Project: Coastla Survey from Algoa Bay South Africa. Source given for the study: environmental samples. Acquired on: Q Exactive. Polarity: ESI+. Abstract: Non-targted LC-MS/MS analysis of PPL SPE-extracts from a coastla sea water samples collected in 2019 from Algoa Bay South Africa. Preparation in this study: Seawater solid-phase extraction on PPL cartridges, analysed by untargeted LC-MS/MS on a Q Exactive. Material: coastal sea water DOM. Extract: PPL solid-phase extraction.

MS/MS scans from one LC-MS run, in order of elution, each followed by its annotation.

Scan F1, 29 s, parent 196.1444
83.061 6 C4H7N2+ loss of C6H11NO
84.081 5 C5H10N+ loss of C5H8N2O
97.076 10 C5H9N2+ loss of C5H9NO
109.076 4 C6H9N2+ loss of C4H9NO
111.092 7 C6H11N2+ loss of C4H7NO
123.092 6 C7H11N2+ loss of C3H7NO
124.087 4 C6H10N3+ loss of C4H8O
125.108 8 C7H13N2+ loss of C3H5NO
137.107 4 C8H13N2+ loss of C2H5NO
138.103 6 C7H12N3+ loss of C3H6O
139.123 4 C8H15N2+ loss of C2H3NO
151.123 7 C9H15N2+ loss of CH3NO
153.102 5 C8H13N2O+ loss of C2H5N
166.134 5 C9H16N3+ loss of CH2O
169.134 15 C9H17N2O+ loss of HCN
169.170 7
178.135 5 C10H16N3+ loss of H2O
196.145 100 C10H18N3O+ precursor
Best ion formula, uncertain: C10H18N3O+. (p = 0.67)

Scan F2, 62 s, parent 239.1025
84.960 1
89.060 3 C4H9O2+ loss of C7H6N2O2
95.086 2 C7H11+ loss of C4H4N2O4
133.101 2
137.096 1 C9H13O+ loss of C2H2N2O3
151.086 1 C8H11N2O+ loss of C3H4O3
153.066 2 C7H9N2O2+ loss of C4H6O2
153.102 1 C8H13N2O+ loss of C3H2O3
169.099 1
175.112 1
177.102 1 C10H13N2O+ loss of CH2O3
179.107 2
193.098 3 C10H13N2O2+ loss of CH2O2
193.134 2
211.108 12 C10H15N2O3+ loss of CO
221.093 3 C11H13N2O3+ loss of H2O
221.129 3
239.103 100 C11H15N2O4+ precursor
Best ion formula, uncertain: C11H15N2O4+. (p = 0.77)

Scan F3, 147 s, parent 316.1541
136.076 100 C8H10NO+ loss of C10H12O3
181.086 16 C10H13O3+ loss of C8H9NO
212.107 4 C14H14NO+ loss of C4H8O3
298.145 5 C18H20NO3+ loss of H2O
316.155 61 C18H22NO4+ precursor
The ion is C18H22NO4+. (p = 1.00)

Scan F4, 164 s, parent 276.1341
84.081 44 C5H10N+ loss of C9H8N2O3
86.097 10 C5H12N+ loss of C9H6N2O3
112.076 25 C6H10NO+ loss of C8H8N2O2
120.045 27 C7H6NO+ loss of C7H12N2O2
129.102 9 C6H13N2O+ loss of C8H5NO2
147.055 13 C8H7N2O+ loss of C6H11NO2
148.039 16 C8H6NO2+ loss of C6H12N2O
174.091 35 C11H12NO+ loss of C3H6N2O2
192.102 14 C11H14NO2+ loss of C3H4N2O
203.118 8 C12H15N2O+ loss of C2H3NO2
213.102 15 C13H13N2O+ loss of CH5NO2
230.155 4
231.113 27 C13H15N2O2+ loss of CH3NO
248.140 9 C13H18N3O2+ loss of CO
258.118 11
258.147 10
259.107 10
276.130 100
Likely formula C14H17N3O3 ([M+H]+, ion C14H18N3O3+). (p = 0.75)

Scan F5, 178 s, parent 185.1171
79.055 3 C6H7+ loss of C4H10O3
83.050 13 C5H7O+ loss of C5H10O2
84.960 4
93.070 6 C7H9+ loss of C3H8O3
95.086 9 C7H11+ loss of C3H6O3
97.065 6 C6H9O+ loss of C4H8O2
101.060 44 C5H9O2+ loss of C5H8O
107.086 14 C8H11+ loss of C2H6O3
109.065 5 C7H9O+ loss of C3H8O2
113.060 8 C6H9O2+ loss of C4H8O
121.101 9
125.060 4 C7H9O2+ loss of C3H8O
125.096 100 C8H13O+ loss of C2H4O2
129.055 10 C6H9O3+ loss of C4H8
139.112 55 C9H15O+ loss of CH2O2
149.096 11 C10H13O+ loss of 2 H2O
167.107 26 C10H15O2+ loss of H2O
185.117 17 C10H17O3+ precursor
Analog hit: 3-hydroxy-4-decenoic acid | CCCCCC=CC(O)CC(=O)O | [M+H-H2O]+ | delta +15.9949 | +O. Ion formula C10H17O3+. The link is tentative.

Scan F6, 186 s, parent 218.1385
95.086 4 C7H11+ loss of C3H9NO4
99.044 35 C5H7O2+ loss of C5H13NO2
119.086 5 C9H11+ loss of CH9NO4
123.081 9 C8H11O+ loss of C2H9NO3
125.060 5 C7H9O2+ loss of C3H11NO2
127.076 9 C7H11O2+ loss of C3H9NO2
137.096 9 C9H13O+ loss of CH7NO3
141.091 7 C8H13O2+ loss of C2H7NO2
147.081 4
155.107 14 C9H15O2+ loss of CH5NO2
165.091 30 C10H13O2+ loss of 2 H2O + NH3
183.102 100 C10H15O3+ loss of H2O + NH3
Likely formula C10H16O4 ([M+NH4]+, ion C10H20NO4+). (p = 0.99).
Ranked candidates for C10H16O4 [M+NH4]+: 6,9-dioxo-decanoic acid, CC(=O)CCC(=O)CCCCC(=O)O: 0.44; not listed: 0.56

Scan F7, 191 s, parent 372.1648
161.096 22 C11H13O+
175.075 23 C11H11O2+ loss of C6H15NO6
189.091 21 C12H13O2+ loss of C5H13NO6
229.122 22
231.102 26 C14H15O3+ loss of C3H11NO5
245.117 27
273.112 40 C16H17O4+ loss of CH9NO4
273.148 23
291.123 63 C16H19O5+ loss of CH7NO3
301.106 28
319.118 83 C17H19O6+ loss of 2 H2O + NH3
319.154 46
337.088 26
337.128 100 C17H21O7+ loss of H2O + NH3
337.165 24
354.142 34
355.100 33
355.141 52
Likely formula C17H22O8 ([M+NH4]+, ion C17H26NO8+). (p = 0.97)

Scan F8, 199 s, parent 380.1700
173.096 5 C12H13O+
189.091 5 C12H13O2+ loss of C7H13NO5
239.106 5 C16H15O2+ loss of C3H11NO5
253.123 6 C17H17O2+ loss of C2H9NO5
281.117 6 C18H17O3+ loss of CH9NO4
285.113 5 C17H17O4+ loss of C2H9NO3
298.146 5
299.126 10
309.113 5 C19H17O4+ loss of H9NO3
316.158 5
327.123 14 C19H19O5+ loss of 2 H2O + NH3
334.131 5
344.115 6
344.152 6
345.133 33 C19H21O6+ loss of H2O + NH3
362.120 13
362.169 12
363.145 100 C19H23O7+ loss of NH3
Likely formula C19H22O7 ([M+NH4]+, ion C19H26NO7+). (p = 0.97).
Ranked candidates for C19H22O7 [M+NH4]+: Nagilactone C, CC(C)c1oc(=O)cc2c1C(O)C1OC(=O)C3(C)C(O)C4OC4C2(C)C13: 0.10; not listed: 0.90

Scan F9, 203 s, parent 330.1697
121.101 2 C9H13+
123.118 1 C9H15+
146.060 13 C9H8NO+ loss of C10H16O3
147.068 2
162.055 2 C9H8NO2+ loss of C10H16O2
176.034 1 C9H6NO3+ loss of C10H18O
182.097 1 C13H12N+ loss of C6H12O4
196.112 1 C14H14N+ loss of C5H10O4
210.128 4 C15H16N+ loss of C4H8O4
238.159 7 C17H20N+ loss of C2H4O4
248.143 20 C18H18N+ loss of CH6O4
266.154 7 C18H20NO+ loss of CH2O2 + H2O
284.164 7 C18H22NO2+ loss of CH2O2
295.120 2
312.127 2
312.162 2
313.126 2
330.170 100 C19H24NO4+ precursor
The ion is C19H24NO4+. (p = 1.00)

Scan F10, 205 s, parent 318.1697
118.066 2 C8H8N+
136.076 58 C8H10NO+ loss of C10H14O3
158.096 2
174.091 5
201.116 4
212.108 2 C14H14NO+ loss of C4H10O3
225.092 2
227.071 3
230.117 7 C14H16NO2+ loss of C4H8O2
254.119 3 C16H16NO2+ loss of C2H8O2
254.155 2
272.129 10 C16H18NO3+ loss of C2H6O
274.186 2
290.138 59 C16H20NO4+ loss of C2H4
300.093 2
300.130 6
300.160 6 C18H22NO3+ loss of H2O
318.172 100 C18H24NO4+ precursor
The ion is C18H24NO4+. (p = 0.99)

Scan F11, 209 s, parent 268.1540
83.050 23 C5H7O+ loss of C9H15NO3
87.045 2 C4H7O2+ loss of C10H15NO2
89.060 2
125.060 4 C7H9O2+ loss of C7H13NO2
140.071 1
150.091 3 C9H12NO+ loss of C5H10O3
168.102 39 C9H14NO2+ loss of C5H8O2
186.112 4 C9H16NO3+ loss of C5H6O
250.145 1
268.154 100 C14H22NO4+ precursor
The ion is C14H22NO4+. (p = 1.00)

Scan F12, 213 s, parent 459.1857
109.065 12 C7H9O+
125.060 10 C7H9O2+
139.039 11 C7H7O3+
149.096 9 C10H13O+
153.091 10 C9H13O2+
165.091 12 C10H13O2+
183.065 9 C9H11O4+
191.107 9 C12H15O2+
193.086 16 C11H13O3+
203.107 10 C13H15O2+
217.086 11 C13H13O3+
219.102 10 C13H15O3+
235.096 12 C13H15O4+
263.092 9 C14H15O5+ loss of C7H16O6
305.102 11
323.113 14 C16H19O7+ loss of C5H12O4
341.123 100 C16H21O8+ loss of C5H10O3
351.107 9
Best ion formula, uncertain: C21H31O11+. (p = 0.81)

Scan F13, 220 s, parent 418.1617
94.066 1 C6H8N+
96.081 1 C6H10N+
107.049 2 C7H7O+
122.060 7 C7H8NO+
122.097 2 C8H12N+
123.081 1
124.076 1 C7H10NO+
125.060 1 C7H9O2+
140.071 1 C7H10NO2+
150.091 14 C9H12NO+
159.057 1 C8H12ClO+
168.102 14 C9H14NO2+
177.068 2 C8H14ClO2+
364.177 1
372.156 1
382.186 1
400.150 3
418.162 100 C19H29ClNO7+ precursor
Likely formula C19H28ClNO7 ([M+H]+, ion C19H29ClNO7+). (p = 0.95).
Ranked candidates for C19H28ClNO7 [M+H]+: Deactyldoronine, CC1CC(O)(C(C)Cl)C(=O)OC2CCN(C)CC=C(COC(=O)C1(C)O)C2=O: 0.30; CC1C(C)C(O)(CCl)C(=O)OC2CCN(C)CC=C(COC(=O)C1(C)O)C2=O (in silico): 0.04; not listed: 0.66

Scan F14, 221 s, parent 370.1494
139.075 33 C8H11O2+
167.070 64 C9H11O3+
169.050 34 C8H9O4+
173.096 30 C12H13O+ loss of C5H11NO7
201.091 48 C13H13O2+ loss of C4H11NO6
219.101 35
229.086 53 C14H13O3+ loss of C3H11NO5
243.101 30 C15H15O3+ loss of C2H9NO5
247.096 75 C14H15O4+ loss of C3H9NO4
265.107 31 C14H17O5+ loss of C3H7NO3
271.097 54 C16H15O4+ loss of CH9NO4
289.107 100 C16H17O5+ loss of CH7NO3
307.118 50 C16H19O6+ loss of CH5NO2
317.139 27
325.127 33
335.112 62 C17H19O7+ loss of H2O + NH3
335.150 34
353.121 65
Likely formula C17H20O8 ([M+NH4]+, ion C17H24NO8+). (p = 0.98)

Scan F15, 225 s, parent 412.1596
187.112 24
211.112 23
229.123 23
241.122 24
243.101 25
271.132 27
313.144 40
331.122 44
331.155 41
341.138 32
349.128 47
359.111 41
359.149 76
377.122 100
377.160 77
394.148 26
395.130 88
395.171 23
No annotation.

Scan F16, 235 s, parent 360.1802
296.165 3
300.159 10
307.117 3
314.141 3
314.176 12 C19H24NO3+ loss of CH2O2
325.128 6
342.140 5
342.170 88 C20H24NO4+ loss of H2O
360.181 100 C20H26NO5+ precursor
The ion is C20H26NO5+. (p = 1.00)

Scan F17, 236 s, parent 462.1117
79.055 1 C6H7+
94.066 2 C6H8N+
96.081 1 C6H10N+
107.049 3 C7H7O+
122.060 8 C7H8NO+
122.096 3 C8H12N+
124.076 1 C7H10NO+
125.060 1 C7H9O2+
150.091 14 C9H12NO+
168.102 15 C9H14NO2+
186.112 1 C9H16NO3+
203.006 1
221.017 3 C8H14BrO2+
230.017 1 C9H13BrNO+
364.175 1
382.186 5 C19H28NO7+ loss of HBr
444.101 3
462.112 100 C19H29BrNO7+ precursor
Likely formula C19H28BrNO7 ([M+H]+, ion C19H29BrNO7+). (p = 0.96).
Ranked candidates for C19H28BrNO7 [M+H]+: CC1CC(O)(C(C)Br)C(=O)OC2CCN(C)CC=C(COC(=O)C1(C)O)C2=O (in silico): 0.13; CC1CC(O)(C(C)O)C(=O)OC2CCN(C)CC=C(COC(=O)C1(C)Br)C2=O (in silico): 0.04; not listed: 0.83

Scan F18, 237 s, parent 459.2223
85.029 21 C4H5O2+
105.070 10 C8H9+
131.086 14 C10H11+
143.086 11 C11H11+
155.085 16 C12H11+
157.101 15 C12H13+
171.117 10 C13H15+
173.132 50 C13H17+
183.117 66 C14H15+
201.127 100 C14H17O+
211.112 19 C15H15O+
219.138 17 C14H19O2+
229.122 41 C15H17O2+
233.153 20 C15H21O2+
243.138 21 C16H19O2+
247.133 29 C15H19O3+
261.148 31 C16H21O3+ loss of C6H14O7
265.143 16 C15H21O4+ loss of C7H14O6
Likely formula C22H34O10 ([M+H]+, ion C22H35O10+). Likely class: Prenol lipids. (p = 0.96)

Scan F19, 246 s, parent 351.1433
121.101 25 C9H13+
145.101 22
161.096 17 C11H13O+ loss of C7H10O6
173.096 52 C12H13O+ loss of C6H10O6
199.111 20 C14H15O+ loss of C4H8O6
227.107 18 C15H15O2+ loss of C3H8O5
241.122 17 C16H17O2+ loss of C2H6O5
245.116 22
259.133 16 C16H19O3+ loss of C2H4O4
269.117 22 C17H17O3+ loss of CH6O4
287.128 31 C17H19O4+ loss of CH2O2 + H2O
305.102 22 C16H17O6+ loss of C2H6O
305.140 18 C17H21O5+ loss of CH2O2
315.123 30 C18H19O5+ loss of 2 H2O
315.159 18
333.135 45 C18H21O6+ loss of H2O
334.130 21
351.144 100 C18H23O7+ precursor
The ion is C18H23O7+. (p = 1.00)

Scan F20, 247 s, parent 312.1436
123.044 16 C7H7O2+ loss of C8H15NO4
123.081 21 C8H11O+ loss of C7H11NO5
157.101 21 C12H13+ loss of C3H9NO6
159.117 16 C12H15+ loss of C3H7NO6
161.096 16 C11H13O+ loss of C4H9NO5
175.112 15 C12H15O+ loss of C3H7NO5
185.096 21 C13H13O+ loss of C2H9NO5
187.111 26 C13H15O+ loss of C2H7NO5
189.091 29 C12H13O2+ loss of C3H9NO4
203.107 25 C13H15O2+ loss of C2H7NO4
213.091 35 C14H13O2+ loss of CH9NO4
217.086 18 C13H13O3+ loss of C2H9NO3
231.101 73 C14H15O3+ loss of CH7NO3
241.086 13 C15H13O3+ loss of H9NO3
249.112 41 C14H17O4+ loss of CH5NO2
259.096 100 C15H15O4+ loss of 2 H2O + NH3
277.107 94 C15H17O5+ loss of H2O + NH3
295.117 90
Likely formula C15H18O6 ([M+NH4]+, ion C15H22NO6+). (p = 1.00)

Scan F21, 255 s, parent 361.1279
185.096 12 C13H13O+ loss of C6H8O6
199.112 11 C14H15O+ loss of C5H6O6
213.127 12
219.029 34 C11H7O5+ loss of C8H14O2
227.106 19 C15H15O2+ loss of C4H6O5
255.102 15 C16H15O3+ loss of C3H6O4
255.137 14
269.116 14
283.097 13 C17H15O4+ loss of C2H6O3
283.129 12
297.115 12
297.147 16
315.129 15
315.163 16
325.144 14
343.120 27
343.160 32
361.128 100 C19H21O7+ precursor
The ion is C19H21O7+. (p = 0.99)

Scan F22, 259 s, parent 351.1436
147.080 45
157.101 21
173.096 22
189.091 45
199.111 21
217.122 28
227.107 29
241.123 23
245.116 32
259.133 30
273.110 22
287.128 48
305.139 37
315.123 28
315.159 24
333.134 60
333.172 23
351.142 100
Unknown.

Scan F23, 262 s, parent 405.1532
109.065 8 C7H9O+
173.096 9 C12H13O+
177.091 7 C11H13O2+
225.128 7 C16H17O+ loss of C5H8O7
239.106 7
267.139 8 C18H19O2+ loss of C3H6O6
271.133 7 C17H19O3+ loss of C4H6O5
281.117 9
313.145 7 C19H21O4+ loss of C2H4O4
323.128 8 C20H19O4+ loss of CH6O4
323.165 7
341.138 11 C20H21O5+ loss of CH2O2 + H2O
341.176 7
359.149 10 C20H23O6+ loss of CH2O2
369.128 10
387.144 23 C21H23O7+ loss of H2O
387.189 17
405.154 100 C21H25O8+ precursor
The ion is C21H25O8+. (p = 0.97)

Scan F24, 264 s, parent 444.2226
85.029 19 C4H5O2+
105.070 9 C8H9+
131.086 12 C10H11+
143.086 11 C11H11+
145.101 10
155.085 9 C12H11+
157.101 14 C12H13+
159.117 12 C12H15+
173.133 36 C13H17+
183.117 29 C14H15+
201.127 100 C14H17O+
211.112 8 C15H15O+
219.138 28 C14H19O2+
229.122 49 C15H17O2+
247.133 57 C15H19O3+ loss of C6H15NO6
265.143 44 C15H21O4+ loss of C6H13NO5
391.135 12
409.147 14
Likely formula C21H30O9 ([M+NH4]+, ion C21H34NO9+). (p = 0.99)

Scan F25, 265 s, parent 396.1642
229.122 20 C15H17O2+ loss of C4H9NO6
241.122 18 C16H17O2+ loss of C3H9NO6
255.138 22 C17H19O2+ loss of C2H7NO6
273.112 23 C16H17O4+ loss of C3H9NO4
287.128 19 C17H19O4+ loss of C2H7NO4
297.148 28
315.123 36 C18H19O5+ loss of CH7NO3
315.159 33
325.144 20
333.134 40 C18H21O6+ loss of CH5NO2
343.117 37
343.155 49
361.128 90 C19H21O7+ loss of H2O + NH3
361.165 64
378.155 25 C19H24NO7+ loss of H2O
379.139 100 C19H23O8+ loss of NH3
379.177 30
396.163 34 C19H26NO8+ precursor
The ion is C19H26NO8+. (p = 0.99)

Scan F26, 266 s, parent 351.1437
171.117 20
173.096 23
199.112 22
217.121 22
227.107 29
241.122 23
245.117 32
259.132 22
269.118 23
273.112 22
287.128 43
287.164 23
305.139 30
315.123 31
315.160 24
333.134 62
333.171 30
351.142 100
No confident match or formula.

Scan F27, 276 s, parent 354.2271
96.081 2 C6H10N+
105.070 2
114.092 14 C6H12NO+
119.086 1
124.112 2 C8H14N+
125.096 2 C8H13O+
126.128 5 C8H16N+
127.112 2 C8H15O+
147.080 2 C10H11O+
149.096 4 C10H13O+
165.091 4 C10H13O2+ loss of C9H19NO3
175.075 3 C11H11O2+ loss of C8H21NO3
193.086 5 C11H13O3+ loss of C8H19NO2
318.206 3
319.117 1
319.154 1
336.217 41 C19H30NO4+ loss of H2O
354.227 100 C19H32NO5+ precursor
Likely formula C19H31NO5 ([M+H]+, ion C19H32NO5+). (p = 0.96)

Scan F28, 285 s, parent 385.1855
161.096 23 C11H13O+
173.096 55 C12H13O+
173.132 30 C13H17+
175.112 26 C12H15O+
187.112 57 C13H15O+ loss of C6H14O7
191.143 35 C13H19O+ loss of C6H10O7
201.127 26 C14H17O+ loss of C5H12O7
205.122 26 C13H17O2+ loss of C6H12O6
215.143 100 C15H19O+ loss of C4H10O7
219.138 45 C14H19O2+ loss of C5H10O6
233.153 42 C15H21O2+ loss of C4H8O6
243.138 46 C16H19O2+ loss of C3H10O6
247.132 31
261.148 75 C16H21O3+ loss of C3H8O5
289.143 47 C17H21O4+ loss of C2H8O4
307.154 26 C17H23O5+ loss of C2H6O3
331.155 24 C19H23O5+ loss of 3 H2O
349.165 28 C19H25O6+ loss of 2 H2O
Likely formula C19H28O8 ([M+H]+, ion C19H29O8+). (p = 0.96)

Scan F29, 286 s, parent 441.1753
149.096 31 C10H13O+
187.112 28 C13H15O+
215.107 43 C14H15O2+
219.101 39 C13H15O3+
229.122 31 C15H17O2+
247.096 71 C14H15O4+ loss of C7H14O6
257.117 70
261.111 33
285.113 27
303.122 41
317.140 26 C18H21O5+ loss of C3H8O5
345.133 100 C19H21O6+ loss of C2H8O4
363.143 28
387.142 27
388.142 29
405.152 37
406.153 44
423.165 44 C21H27O9+ loss of H2O
Likely formula C21H28O10 ([M+H]+, ion C21H29O10+). (p = 0.93)
